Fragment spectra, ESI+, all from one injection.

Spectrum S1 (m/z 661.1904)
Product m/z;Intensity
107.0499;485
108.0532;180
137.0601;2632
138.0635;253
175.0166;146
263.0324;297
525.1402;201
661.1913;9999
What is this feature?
Unassigned. Observed at 817 s.

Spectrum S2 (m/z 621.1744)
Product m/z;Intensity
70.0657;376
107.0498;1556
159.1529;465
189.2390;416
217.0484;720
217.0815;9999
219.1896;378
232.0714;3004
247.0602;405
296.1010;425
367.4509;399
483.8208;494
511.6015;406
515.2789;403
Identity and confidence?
Unassigned. Observed at 849 s.

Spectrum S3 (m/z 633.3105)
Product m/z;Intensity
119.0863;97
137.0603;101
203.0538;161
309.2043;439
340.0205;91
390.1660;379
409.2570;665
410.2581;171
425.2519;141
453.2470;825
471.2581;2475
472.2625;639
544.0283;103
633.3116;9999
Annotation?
Ion C28H50NaO14+, likely [M+Na]+ of C28H50O14; structure open. Observed at 822 s.
Peak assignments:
- m/z 137.0603 C8H9O2+
- m/z 203.0538 C6H12NaO6+
- m/z 309.2043 C16H30NaO4+
- m/z 409.2570 C21H38NaO6+
- m/z 425.2519 C21H38NaO7+
- m/z 453.2470 C22H38NaO8+
- m/z 471.2581 C22H40NaO9+
- m/z 633.3116 C28H50NaO14+ (precursor)

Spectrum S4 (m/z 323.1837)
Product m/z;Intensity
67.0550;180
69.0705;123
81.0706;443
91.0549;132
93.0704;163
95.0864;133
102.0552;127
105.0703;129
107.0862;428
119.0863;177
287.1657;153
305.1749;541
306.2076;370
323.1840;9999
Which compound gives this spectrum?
Ion C16H28NaO5+, likely [M+Na]+ of C16H28O5; structure open. Observed at 822 s.
Peak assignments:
- m/z 67.0550 C5H7+
- m/z 69.0705 C5H9+
- m/z 81.0706 C6H9+
- m/z 91.0549 C7H7+
- m/z 93.0704 C7H9+
- m/z 95.0864 C7H11+
- m/z 105.0703 C8H9+
- m/z 107.0862 C8H11+
- m/z 119.0863 C9H11+
- m/z 305.1749 C16H26NaO4+
- m/z 323.1840 C16H28NaO5+ (precursor)

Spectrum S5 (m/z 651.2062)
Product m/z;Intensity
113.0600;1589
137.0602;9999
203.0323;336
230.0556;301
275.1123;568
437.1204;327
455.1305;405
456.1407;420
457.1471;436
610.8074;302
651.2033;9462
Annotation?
Not annotated. Observed at 829 s.

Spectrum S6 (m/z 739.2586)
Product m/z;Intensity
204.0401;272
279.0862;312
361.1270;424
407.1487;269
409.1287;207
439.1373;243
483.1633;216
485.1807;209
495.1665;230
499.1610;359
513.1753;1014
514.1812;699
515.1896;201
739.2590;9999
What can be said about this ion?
Ion C36H44NaO15+, likely [M+Na]+ of C36H44O15; structure open. Observed at 867 s.
Peak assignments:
- m/z 204.0401 C9H9NaO4+•
- m/z 279.0862 C12H16NaO6+
- m/z 361.1270 C17H22NaO7+
- m/z 407.1487 C22H24NaO6+
- m/z 409.1287 C21H22NaO7+
- m/z 439.1373 C22H24NaO8+
- m/z 485.1807 C24H30NaO9+
- m/z 513.1753 C25H30NaO10+
- m/z 739.2590 C36H44NaO15+ (precursor)

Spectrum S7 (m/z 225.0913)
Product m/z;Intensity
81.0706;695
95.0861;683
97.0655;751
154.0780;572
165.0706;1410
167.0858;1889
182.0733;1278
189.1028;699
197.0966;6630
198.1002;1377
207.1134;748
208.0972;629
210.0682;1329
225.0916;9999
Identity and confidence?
The ion is C15H13O2+. Observed at 849 s.
Peak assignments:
- m/z 165.0706 C13H9+
- m/z 167.0858 C13H11+
- m/z 182.0733 C13H10O+•
- m/z 197.0966 C14H13O+
- m/z 210.0682 C14H10O2+•
- m/z 225.0916 C15H13O2+ (precursor)

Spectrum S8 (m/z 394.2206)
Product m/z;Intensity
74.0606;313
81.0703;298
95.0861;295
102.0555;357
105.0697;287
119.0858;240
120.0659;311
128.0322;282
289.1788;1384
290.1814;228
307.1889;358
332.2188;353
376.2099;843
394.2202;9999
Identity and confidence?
Ion C19H33NNaO6+, likely [M+Na]+ of C19H33NO6; structure open. Observed at 861 s.
Peak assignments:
- m/z 74.0606 C3H8NO+
- m/z 81.0703 C6H9+
- m/z 95.0861 C7H11+
- m/z 102.0555 C4H8NO2+
- m/z 105.0697 C8H9+
- m/z 119.0858 C9H11+
- m/z 120.0659 C4H10NO3+
- m/z 128.0322 C3H7NNaO3+
- m/z 289.1788 C16H26NaO3+
- m/z 307.1889 C16H28NaO4+
- m/z 394.2202 C19H33NNaO6+ (precursor)

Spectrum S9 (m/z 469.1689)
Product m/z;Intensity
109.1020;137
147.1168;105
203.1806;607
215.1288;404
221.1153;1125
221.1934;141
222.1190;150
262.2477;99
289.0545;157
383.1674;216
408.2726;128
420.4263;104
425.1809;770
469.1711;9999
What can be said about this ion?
Ion C20H30NaO11+, likely [M+Na]+ of C20H30O11; structure open. Observed at 831 s.
Peak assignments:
- m/z 109.1020 C8H13+
- m/z 147.1168 C11H15+
- m/z 203.1806 C15H23+
- m/z 215.1288 C11H19O4+
- m/z 221.1153 C11H18NaO3+
- m/z 289.0545 C9H14NaO9+
- m/z 425.1809 C19H30NaO9+
- m/z 469.1711 C20H30NaO11+ (precursor)

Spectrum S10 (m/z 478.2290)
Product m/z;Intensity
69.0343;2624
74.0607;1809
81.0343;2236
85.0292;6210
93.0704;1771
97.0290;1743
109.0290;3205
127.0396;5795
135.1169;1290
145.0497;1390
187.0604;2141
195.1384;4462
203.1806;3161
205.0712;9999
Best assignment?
Ion C21H36NO11+, likely [M+NH4]+ of C21H32O11; structure open. Observed at 852 s.
Peak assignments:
- m/z 69.0343 C4H5O+
- m/z 81.0343 C5H5O+
- m/z 85.0292 C4H5O2+
- m/z 93.0704 C7H9+
- m/z 97.0290 C5H5O2+
- m/z 109.0290 C6H5O2+
- m/z 127.0396 C6H7O3+
- m/z 135.1169 C10H15+
- m/z 145.0497 C6H9O4+
- m/z 187.0604 C8H11O5+
- m/z 195.1384 C12H19O2+
- m/z 203.1806 C15H23+
- m/z 205.0712 C8H13O6+

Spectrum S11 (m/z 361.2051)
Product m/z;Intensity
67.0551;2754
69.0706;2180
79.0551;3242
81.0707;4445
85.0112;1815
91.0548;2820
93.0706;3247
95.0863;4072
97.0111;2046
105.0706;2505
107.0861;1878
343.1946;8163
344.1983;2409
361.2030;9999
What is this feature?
Not annotated. Observed at 841 s.

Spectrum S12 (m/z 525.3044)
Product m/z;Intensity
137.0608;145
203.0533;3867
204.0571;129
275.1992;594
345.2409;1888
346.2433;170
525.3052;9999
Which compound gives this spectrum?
Ion C26H46NaO9+, likely [M+Na]+ of C26H46O9; structure open. Class: Prenol lipids. Observed at 865 s.
Peak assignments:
- m/z 203.0533 C6H12NaO6+
- m/z 275.1992 C16H28NaO2+
- m/z 345.2409 C20H34NaO3+
- m/z 525.3052 C26H46NaO9+ (precursor)

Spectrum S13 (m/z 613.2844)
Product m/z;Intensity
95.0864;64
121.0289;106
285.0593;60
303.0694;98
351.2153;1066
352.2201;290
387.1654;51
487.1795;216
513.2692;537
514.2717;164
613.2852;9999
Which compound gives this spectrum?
Ion C28H46NaO13+, likely [M+Na]+ of C28H46O13; structure open. Observed at 867 s.
Peak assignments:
- m/z 95.0864 C7H11+
- m/z 121.0289 C7H5O2+
- m/z 285.0593 C10H14NaO8+
- m/z 303.0694 C10H16NaO9+
- m/z 351.2153 C18H32NaO5+
- m/z 387.1654 C16H28NaO9+
- m/z 513.2692 C24H42NaO10+
- m/z 613.2852 C28H46NaO13+ (precursor)

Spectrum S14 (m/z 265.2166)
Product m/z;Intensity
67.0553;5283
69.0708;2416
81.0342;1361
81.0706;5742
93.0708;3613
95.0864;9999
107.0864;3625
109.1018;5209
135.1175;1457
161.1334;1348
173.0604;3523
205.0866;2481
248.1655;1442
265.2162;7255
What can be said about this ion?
The ion is C17H29O2+. Class: Fatty Acyls. Observed at 838 s.
Peak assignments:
- m/z 67.0553 C5H7+
- m/z 69.0708 C5H9+
- m/z 81.0342 C5H5O+
- m/z 81.0706 C6H9+
- m/z 93.0708 C7H9+
- m/z 95.0864 C7H11+
- m/z 107.0864 C8H11+
- m/z 109.1018 C8H13+
- m/z 135.1175 C10H15+
- m/z 161.1334 C12H17+
- m/z 265.2162 C17H29O2+ (precursor)

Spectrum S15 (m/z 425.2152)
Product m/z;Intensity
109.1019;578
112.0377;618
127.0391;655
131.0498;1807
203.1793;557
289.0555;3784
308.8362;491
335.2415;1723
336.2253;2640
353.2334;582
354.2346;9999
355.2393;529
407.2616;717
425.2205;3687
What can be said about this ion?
Unknown. Observed at 867 s.

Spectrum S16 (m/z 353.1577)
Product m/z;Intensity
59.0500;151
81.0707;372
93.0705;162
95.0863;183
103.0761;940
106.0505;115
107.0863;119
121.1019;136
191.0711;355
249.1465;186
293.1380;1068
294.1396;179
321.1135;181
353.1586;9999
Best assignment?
Ion C16H26NaO7+, likely [M+Na]+ of C16H26O7; structure open. Observed at 822 s.
Peak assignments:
- m/z 59.0500 C3H7O+
- m/z 81.0707 C6H9+
- m/z 93.0705 C7H9+
- m/z 95.0863 C7H11+
- m/z 103.0761 C5H11O2+
- m/z 107.0863 C8H11+
- m/z 121.1019 C9H13+
- m/z 191.0711 C11H11O3+
- m/z 249.1465 C13H22NaO3+
- m/z 293.1380 C14H22NaO5+
- m/z 353.1586 C16H26NaO7+ (precursor)

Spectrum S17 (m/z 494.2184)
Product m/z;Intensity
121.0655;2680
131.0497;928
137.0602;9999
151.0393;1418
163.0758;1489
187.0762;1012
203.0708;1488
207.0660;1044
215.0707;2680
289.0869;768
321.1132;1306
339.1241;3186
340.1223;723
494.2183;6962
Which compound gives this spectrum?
The ion is C28H32NO7+. Observed at 833 s.
Peak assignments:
- m/z 121.0655 C8H9O+
- m/z 131.0497 C9H7O+
- m/z 137.0602 C8H9O2+
- m/z 151.0393 C8H7O3+
- m/z 163.0758 C10H11O2+
- m/z 187.0762 C12H11O2+
- m/z 203.0708 C12H11O3+
- m/z 207.0660 C11H11O4+
- m/z 215.0707 C13H11O3+
- m/z 289.0869 C19H13O3+
- m/z 321.1132 C20H17O4+
- m/z 339.1241 C20H19O5+
- m/z 494.2183 C28H32NO7+ (precursor)

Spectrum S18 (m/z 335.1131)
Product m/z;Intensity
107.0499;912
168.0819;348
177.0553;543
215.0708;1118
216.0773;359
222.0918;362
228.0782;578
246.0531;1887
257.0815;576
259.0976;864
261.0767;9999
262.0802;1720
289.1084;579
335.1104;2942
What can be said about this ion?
The ion is C17H19O7+. Observed at 826 s.
Peak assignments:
- m/z 107.0499 C7H7O+
- m/z 177.0553 C10H9O3+
- m/z 215.0708 C13H11O3+
- m/z 246.0531 C13H10O5+•
- m/z 257.0815 C15H13O4+
- m/z 259.0976 C15H15O4+
- m/z 261.0767 C14H13O5+
- m/z 289.1084 C16H17O5+
- m/z 335.1104 C17H19O7+ (precursor)

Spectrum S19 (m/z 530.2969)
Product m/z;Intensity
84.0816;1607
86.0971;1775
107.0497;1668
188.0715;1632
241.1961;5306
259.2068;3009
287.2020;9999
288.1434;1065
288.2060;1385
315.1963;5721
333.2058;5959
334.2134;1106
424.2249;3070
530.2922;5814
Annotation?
Ion C26H44NO10+, likely [M+NH4]+ of C26H40O10; structure open. Observed at 855 s.
Peak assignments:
- m/z 107.0497 C7H7O+
- m/z 188.0715 C11H10NO2+
- m/z 241.1961 C18H25+
- m/z 259.2068 C18H27O+
- m/z 287.2020 C19H27O2+

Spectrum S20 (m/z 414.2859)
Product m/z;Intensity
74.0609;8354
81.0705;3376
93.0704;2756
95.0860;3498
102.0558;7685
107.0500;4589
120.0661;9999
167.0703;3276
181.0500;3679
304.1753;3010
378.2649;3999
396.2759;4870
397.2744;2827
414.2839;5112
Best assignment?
No annotation. Observed at 836 s.

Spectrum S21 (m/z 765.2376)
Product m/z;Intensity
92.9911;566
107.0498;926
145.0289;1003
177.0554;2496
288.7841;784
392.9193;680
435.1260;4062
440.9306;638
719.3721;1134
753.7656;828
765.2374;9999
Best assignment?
No confident match or formula. Observed at 855 s.

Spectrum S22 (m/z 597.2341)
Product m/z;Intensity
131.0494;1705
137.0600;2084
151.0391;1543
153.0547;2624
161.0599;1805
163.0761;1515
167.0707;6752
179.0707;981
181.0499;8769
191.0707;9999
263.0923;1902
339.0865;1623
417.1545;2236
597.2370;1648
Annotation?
The ion is C32H37O11+. Class: Furanoid lignans. Observed at 865 s.
Peak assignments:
- m/z 131.0494 C9H7O+
- m/z 137.0600 C8H9O2+
- m/z 151.0391 C8H7O3+
- m/z 153.0547 C8H9O3+
- m/z 161.0599 C10H9O2+
- m/z 163.0761 C10H11O2+
- m/z 167.0707 C9H11O3+
- m/z 179.0707 C10H11O3+
- m/z 181.0499 C9H9O4+
- m/z 191.0707 C11H11O3+
- m/z 263.0923 C14H15O5+
- m/z 597.2370 C32H37O11+ (precursor)

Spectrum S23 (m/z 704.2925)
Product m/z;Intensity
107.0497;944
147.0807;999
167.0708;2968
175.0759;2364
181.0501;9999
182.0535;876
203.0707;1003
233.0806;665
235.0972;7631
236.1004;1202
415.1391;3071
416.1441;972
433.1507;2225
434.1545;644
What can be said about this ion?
Unassigned. Observed at 824 s.

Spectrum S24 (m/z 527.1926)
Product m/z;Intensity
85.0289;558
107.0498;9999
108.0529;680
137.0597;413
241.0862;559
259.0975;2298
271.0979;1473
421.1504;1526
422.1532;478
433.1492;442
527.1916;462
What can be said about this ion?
Ion C28H31O10+, likely [M+H]+ of C28H30O10; structure open. Class: Stilbenes. Observed at 862 s.
Peak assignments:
- m/z 85.0289 C4H5O2+
- m/z 107.0498 C7H7O+
- m/z 137.0597 C8H9O2+
- m/z 241.0862 C15H13O3+
- m/z 259.0975 C15H15O4+
- m/z 271.0979 C16H15O4+
- m/z 421.1504 C21H25O9+
- m/z 527.1916 C28H31O10+ (precursor)

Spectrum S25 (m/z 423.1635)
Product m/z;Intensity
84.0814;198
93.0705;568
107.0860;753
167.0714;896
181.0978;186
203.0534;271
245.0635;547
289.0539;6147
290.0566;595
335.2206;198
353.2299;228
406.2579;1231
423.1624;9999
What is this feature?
Ion C19H28NaO9+, likely [M+Na]+ of C19H28O9; structure open. Class: Prenol lipids. Observed at 828 s.
Peak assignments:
- m/z 93.0705 C7H9+
- m/z 107.0860 C8H11+
- m/z 167.0714 C9H11O3+
- m/z 203.0534 C6H12NaO6+
- m/z 245.0635 C8H14NaO7+
- m/z 289.0539 C9H14NaO9+
- m/z 423.1624 C19H28NaO9+ (precursor)

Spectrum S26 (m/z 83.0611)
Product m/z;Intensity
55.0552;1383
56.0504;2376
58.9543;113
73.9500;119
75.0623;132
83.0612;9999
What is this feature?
No annotation. Observed at 841 s.

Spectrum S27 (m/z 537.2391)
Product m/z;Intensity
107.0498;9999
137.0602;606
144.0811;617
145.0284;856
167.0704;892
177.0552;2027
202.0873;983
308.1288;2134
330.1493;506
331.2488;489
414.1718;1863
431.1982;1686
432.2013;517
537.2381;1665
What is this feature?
Ion C33H33N2O5+, likely [M+H]+ of C33H32N2O5; structure open. Observed at 835 s.
Peak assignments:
- m/z 107.0498 C7H7O+
- m/z 137.0602 C8H9O2+
- m/z 144.0811 C10H10N+
- m/z 145.0284 C9H5O2+
- m/z 167.0704 C9H11O3+
- m/z 177.0552 C10H9O3+
- m/z 202.0873 C12H12NO2+
- m/z 308.1288 C19H18NO3+
- m/z 414.1718 C26H24NO4+
- m/z 431.1982 C26H27N2O4+
- m/z 537.2381 C33H33N2O5+ (precursor)

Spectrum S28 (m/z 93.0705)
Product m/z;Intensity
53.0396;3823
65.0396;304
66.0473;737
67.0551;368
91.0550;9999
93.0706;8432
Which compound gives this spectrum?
Not annotated. Observed at 841 s.

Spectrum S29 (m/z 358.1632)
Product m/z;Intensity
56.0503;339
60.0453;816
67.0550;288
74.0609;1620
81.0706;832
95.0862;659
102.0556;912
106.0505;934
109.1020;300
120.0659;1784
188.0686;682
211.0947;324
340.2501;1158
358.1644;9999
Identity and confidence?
Ion C18H25NNaO5+, likely [M+Na]+ of C18H25NO5; structure open. Class: Carboxylic acids and derivatives. Observed at 868 s.
Peak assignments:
- m/z 56.0503 C3H6N+
- m/z 60.0453 C2H6NO+
- m/z 67.0550 C5H7+
- m/z 74.0609 C3H8NO+
- m/z 81.0706 C6H9+
- m/z 95.0862 C7H11+
- m/z 102.0556 C4H8NO2+
- m/z 106.0505 C3H8NO3+
- m/z 109.1020 C8H13+
- m/z 120.0659 C4H10NO3+
- m/z 188.0686 C9H11NNaO2+
- m/z 211.0947 C9H16NaO4+
- m/z 358.1644 C18H25NNaO5+ (precursor)
Structure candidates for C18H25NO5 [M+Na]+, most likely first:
- 9-[[(1S)-1-carboxy-2-phenylethyl]amino]-9-oxononanoic acid, O=C(O)CCCCCCCC(=O)NC(Cc1ccccc1)C(=O)O (in silico), p=0.10
- something else, p=0.90

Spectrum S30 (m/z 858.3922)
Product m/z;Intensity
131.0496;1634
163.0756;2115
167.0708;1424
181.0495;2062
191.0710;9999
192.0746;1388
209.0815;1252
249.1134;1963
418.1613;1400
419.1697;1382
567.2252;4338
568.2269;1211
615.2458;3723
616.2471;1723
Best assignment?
Unknown. Observed at 826 s.

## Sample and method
Organism or sample type: Cyrtopodium glutiniferum
Acquired on: Q Exactive Plus
Preparation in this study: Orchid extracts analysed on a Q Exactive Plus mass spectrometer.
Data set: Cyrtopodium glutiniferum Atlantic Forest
